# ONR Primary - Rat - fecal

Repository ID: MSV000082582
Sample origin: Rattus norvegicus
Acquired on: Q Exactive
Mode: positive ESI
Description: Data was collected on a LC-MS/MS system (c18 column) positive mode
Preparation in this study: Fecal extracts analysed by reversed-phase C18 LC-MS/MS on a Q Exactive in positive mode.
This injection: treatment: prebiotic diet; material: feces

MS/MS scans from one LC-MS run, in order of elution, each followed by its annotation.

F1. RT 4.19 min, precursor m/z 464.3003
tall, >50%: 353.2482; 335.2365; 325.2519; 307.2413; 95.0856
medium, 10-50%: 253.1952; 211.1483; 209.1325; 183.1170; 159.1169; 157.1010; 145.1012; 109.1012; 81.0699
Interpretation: Ion C26H42NO6+, likely [M+H]+ of C26H41NO6; structure open.
Chance of each structure for C26H41NO6 [M+H]+: CC(=CCC(=O)NCC(=O)O)C1CCC2C3C(O)C(O)C4CC(O)CCC4(C)C3CCC12C (in silico): 0.11 | other: 0.89
Peaks: m/z 81.0699 C6H9+ | m/z 95.0856 C7H11+ | m/z 109.1012 C8H13+ | m/z 145.1012 C11H13+ | m/z 157.1010 C12H13+ | m/z 159.1169 C12H15+ | m/z 183.1170 C14H15+ | m/z 209.1325 C16H17+ | m/z 211.1483 C16H19+ | m/z 253.1952 C19H25+ | m/z 307.2413 C23H31+ | m/z 325.2519 C23H33O+ | m/z 335.2365 C24H31O+ | m/z 353.2482 C24H33O2+

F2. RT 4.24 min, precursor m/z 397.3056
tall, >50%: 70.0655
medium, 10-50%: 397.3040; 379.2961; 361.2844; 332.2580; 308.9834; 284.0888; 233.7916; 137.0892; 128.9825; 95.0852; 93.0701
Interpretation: Ion formula C22H41N2O4+; adduct and structure open.
Peaks: m/z 70.0655 C4H8N+ | m/z 93.0701 C7H9+ | m/z 95.0852 C7H11+ | m/z 332.2580 C21H34NO2+ loss of CH7NO2 | m/z 361.2844 C22H37N2O2+ loss of 2 H2O | m/z 379.2961 C22H39N2O3+ loss of H2O | m/z 397.3040 precursor

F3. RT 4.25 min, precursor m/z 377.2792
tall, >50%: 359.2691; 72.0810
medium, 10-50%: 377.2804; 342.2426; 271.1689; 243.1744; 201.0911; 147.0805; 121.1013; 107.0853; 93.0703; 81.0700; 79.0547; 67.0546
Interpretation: Ion C22H37N2O3+, likely [M+H]+ of C22H36N2O3; structure open.
Peaks: m/z 67.0546 C5H7+ | m/z 72.0810 C4H10N+ | m/z 79.0547 C6H7+ | m/z 81.0700 C6H9+ | m/z 93.0703 C7H9+ | m/z 107.0853 C8H11+ | m/z 121.1013 C9H13+ | m/z 147.0805 C10H11O+ | m/z 201.0911 C13H13O2+ | m/z 243.1744 C17H23O+ | m/z 342.2426 C22H32NO2+ loss of H2O + NH3 | m/z 359.2691 C22H35N2O2+ loss of H2O | m/z 377.2804 precursor
